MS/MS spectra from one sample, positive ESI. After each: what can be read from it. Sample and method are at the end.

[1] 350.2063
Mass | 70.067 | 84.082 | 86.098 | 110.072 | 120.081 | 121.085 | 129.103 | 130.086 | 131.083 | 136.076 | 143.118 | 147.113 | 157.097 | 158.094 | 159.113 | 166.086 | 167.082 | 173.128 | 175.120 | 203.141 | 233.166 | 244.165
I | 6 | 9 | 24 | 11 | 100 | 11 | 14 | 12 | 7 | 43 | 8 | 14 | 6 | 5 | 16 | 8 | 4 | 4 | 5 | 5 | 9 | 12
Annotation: Likely formula C18H27N3O4 ([M+H]+, ion C18H28N3O4+). Estimated probability 0.91. tR 175 s.
Peaks:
- m/z 244.165 C11H22N3O3+ loss of C7H6O
- m/z 173.128 C8H17N2O2+ loss of C10H11NO2
- m/z 167.082 C8H11N2O2+ loss of C10H17NO2
- m/z 166.086 C9H12NO2+ loss of C9H16N2O2
- m/z 159.113 C7H15N2O2+ loss of C11H13NO2
- m/z 157.097 C7H13N2O2+ loss of C11H15NO2
- m/z 147.113 C6H15N2O2+
- m/z 143.118 C7H15N2O+
- m/z 130.086 C6H12NO2+
- m/z 84.082 C5H10N+

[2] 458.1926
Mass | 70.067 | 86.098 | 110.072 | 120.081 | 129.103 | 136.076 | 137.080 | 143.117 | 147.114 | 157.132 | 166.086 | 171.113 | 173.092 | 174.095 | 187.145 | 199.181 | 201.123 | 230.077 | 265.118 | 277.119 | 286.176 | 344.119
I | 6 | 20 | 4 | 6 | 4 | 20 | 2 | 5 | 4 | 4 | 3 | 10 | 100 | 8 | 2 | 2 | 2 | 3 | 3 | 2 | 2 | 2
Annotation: Likely formula C23H27N3O7 ([M+H]+, ion C23H28N3O7+). Estimated probability 0.98. tR 196 s.
Peaks:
- m/z 173.092 C7H13N2O3+
- m/z 171.113 C8H15N2O2+
- m/z 143.117 C7H15N2O+
Structure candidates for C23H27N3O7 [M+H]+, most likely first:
- Tyr-Glu-Phe, NC(Cc1ccc(O)cc1)C(=O)NC(CCC(=O)O)C(=O)NC(Cc1ccccc1)C(=O)O (0.51)
- Glu-Tyr-Phe, NC(CCC(=O)O)C(=O)NC(Cc1ccc(O)cc1)C(=O)NC(Cc1ccccc1)C(=O)O (0.08)
- other (0.41)

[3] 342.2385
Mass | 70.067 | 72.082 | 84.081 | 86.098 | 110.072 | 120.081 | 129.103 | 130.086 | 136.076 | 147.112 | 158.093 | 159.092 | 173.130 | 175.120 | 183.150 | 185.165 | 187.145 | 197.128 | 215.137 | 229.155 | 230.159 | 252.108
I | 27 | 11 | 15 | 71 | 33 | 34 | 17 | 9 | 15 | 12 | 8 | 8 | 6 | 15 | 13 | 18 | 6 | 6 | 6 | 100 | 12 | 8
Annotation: Likely formula C17H31N3O4 ([M+H]+, ion C17H32N3O4+). Estimated probability 0.96. tR 201 s.
Peaks:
- m/z 229.155 C11H21N2O3+ loss of C6H11NO
- m/z 197.128 C10H17N2O2+ loss of C7H15NO2
- m/z 187.145 C9H19N2O2+ loss of C8H13NO2
- m/z 185.165 C10H21N2O+ loss of C7H11NO3
- m/z 183.150 C10H19N2O+ loss of C7H13NO3
- m/z 173.130 C8H17N2O2+ loss of C9H15NO2
- m/z 159.092 C10H11N2+ loss of C7H21NO4
- m/z 158.093 C6H12N3O2+ loss of C11H20O2
- m/z 147.112 C6H15N2O2+ loss of C11H17NO2
- m/z 130.086 C6H12NO2+
- m/z 110.072 C5H8N3+
- m/z 84.081 C5H10N+

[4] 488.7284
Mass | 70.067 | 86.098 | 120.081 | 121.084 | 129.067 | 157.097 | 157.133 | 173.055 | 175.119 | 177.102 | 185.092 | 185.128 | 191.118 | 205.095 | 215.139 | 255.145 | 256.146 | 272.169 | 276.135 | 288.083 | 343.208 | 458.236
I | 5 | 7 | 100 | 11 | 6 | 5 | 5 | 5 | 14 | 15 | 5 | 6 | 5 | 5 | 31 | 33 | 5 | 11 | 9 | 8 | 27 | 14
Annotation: Unassigned. tR 172 s.

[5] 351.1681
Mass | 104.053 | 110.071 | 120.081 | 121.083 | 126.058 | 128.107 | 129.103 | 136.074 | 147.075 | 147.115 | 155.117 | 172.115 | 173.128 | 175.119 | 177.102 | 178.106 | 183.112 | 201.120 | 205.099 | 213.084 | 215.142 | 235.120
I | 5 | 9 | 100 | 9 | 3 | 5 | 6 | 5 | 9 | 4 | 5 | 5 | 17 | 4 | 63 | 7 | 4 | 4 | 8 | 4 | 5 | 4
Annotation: Likely formula C16H22N4O5 ([M+H]+, ion C16H23N4O5+). Estimated probability 0.90. tR 63 s.
Peaks:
- m/z 235.120 C11H15N4O2+ loss of C5H8O3
- m/z 177.102 C10H13N2O+ loss of C6H10N2O4
- m/z 173.128 C8H17N2O2+ loss of C8H6N2O3
- m/z 155.117 C8H15N2O+ loss of C8H8N2O4
- m/z 128.107 C7H14NO+
- m/z 110.071 C5H8N3+
Structure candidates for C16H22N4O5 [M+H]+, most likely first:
- Gly-Phe-Gln, NCC(=O)NC(Cc1ccccc1)C(=O)NC(CCC(N)=O)C(=O)O (0.47)
- other (0.53)

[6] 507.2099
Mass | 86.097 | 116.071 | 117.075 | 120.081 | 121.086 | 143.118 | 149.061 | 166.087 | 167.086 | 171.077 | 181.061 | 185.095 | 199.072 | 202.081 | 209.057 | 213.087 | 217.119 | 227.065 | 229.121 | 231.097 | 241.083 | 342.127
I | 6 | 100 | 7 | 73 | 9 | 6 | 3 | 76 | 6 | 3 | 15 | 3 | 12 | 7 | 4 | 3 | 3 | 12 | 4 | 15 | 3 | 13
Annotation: Likely formula C23H30N4O9 ([M+H]+, ion C23H31N4O9+). Estimated probability 0.97. tR 34 s.
Peaks:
- m/z 209.057 C9H9N2O4+
- m/z 199.072 C8H11N2O4+
- m/z 181.061 C8H9N2O3+
- m/z 167.086 C13H11+
- m/z 166.087 C9H12NO2+
- m/z 143.118 C7H15N2O+
- m/z 116.071 C5H10NO2+
- m/z 86.097 C5H12N+

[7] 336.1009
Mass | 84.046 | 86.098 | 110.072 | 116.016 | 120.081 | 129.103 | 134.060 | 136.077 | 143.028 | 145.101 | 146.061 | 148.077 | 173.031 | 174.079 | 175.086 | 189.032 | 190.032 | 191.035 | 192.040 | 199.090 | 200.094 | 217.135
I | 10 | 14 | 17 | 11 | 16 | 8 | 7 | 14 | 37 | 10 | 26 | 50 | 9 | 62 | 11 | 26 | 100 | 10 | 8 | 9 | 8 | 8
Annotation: Likely formula C15H17N3O4S ([M+H]+, ion C15H18N3O4S+). Estimated probability 0.94. tR 127 s.
Peaks:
- m/z 199.090 C9H15N2OS+ loss of C6H3NO3
- m/z 192.040 C8H6N3O3+ loss of C7H12OS
- m/z 190.032 C10H8NOS+ loss of C5H10N2O3
- m/z 175.086 C10H11N2O+ loss of C5H7NO3S
- m/z 174.079 C10H10N2O+•
- m/z 148.077 C9H10NO+ loss of C6H8N2O3S
- m/z 146.061 C9H8NO+ loss of C6H10N2O3S
- m/z 145.101 C11H13+ loss of C4H5N3O4S
- m/z 143.028 C5H7N2OS+ loss of C10H11NO3
- m/z 134.060 C8H8NO+
- m/z 110.072 C5H8N3+
Structure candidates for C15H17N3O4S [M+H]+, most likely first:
- O=C(O)CNC(=O)C1CSC(Cc2c[nH]c3ccc(O)cc23)N1 (in silico) (0.23)
- other (0.77)

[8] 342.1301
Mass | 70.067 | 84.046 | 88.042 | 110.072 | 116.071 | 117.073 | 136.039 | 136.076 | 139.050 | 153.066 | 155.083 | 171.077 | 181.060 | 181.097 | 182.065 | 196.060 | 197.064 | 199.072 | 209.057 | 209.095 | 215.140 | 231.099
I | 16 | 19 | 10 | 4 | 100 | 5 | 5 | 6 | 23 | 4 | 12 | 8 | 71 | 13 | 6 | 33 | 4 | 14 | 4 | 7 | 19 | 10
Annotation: Likely formula C14H19N3O7 ([M+H]+, ion C14H20N3O7+). Estimated probability 0.91. tR 35 s.
Peaks:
- m/z 231.099 C9H15N2O5+ loss of C5H5NO2
- m/z 209.057 C9H9N2O4+ loss of C5H11NO3
- m/z 199.072 C8H11N2O4+ loss of C6H9NO3
- m/z 196.060 C9H10NO4+ loss of C5H10N2O3
- m/z 181.097 C9H13N2O2+ loss of C5H7NO5
- m/z 181.060 C8H9N2O3+ loss of C6H11NO4
- m/z 171.077 C7H11N2O3+ loss of C7H9NO4
- m/z 153.066 C7H9N2O2+ loss of C7H11NO5
- m/z 139.050 C6H7N2O2+
- m/z 136.039 C7H6NO2+
- m/z 116.071 C5H10NO2+
- m/z 110.072 C5H8N3+
Structure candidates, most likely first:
- O=C(O)CC(NC(=O)C1CCC(=O)N1)C(=O)N1CCCC1C(=O)O as [M+H]+ (in silico) (0.15)
- Glu-Asp-Pro, NC(CCC(=O)O)C(=O)NC(CC(=O)O)C(=O)N1CCCC1C(=O)O as [M+H-H2O]+ (0.05)
- other (0.80)

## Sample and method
Sample origin: Mus musculus
Mass spectrometer: impact
Method: C18 RP-UHPLC, Bruker Maxis Impact, positive mode LC-MS/MS
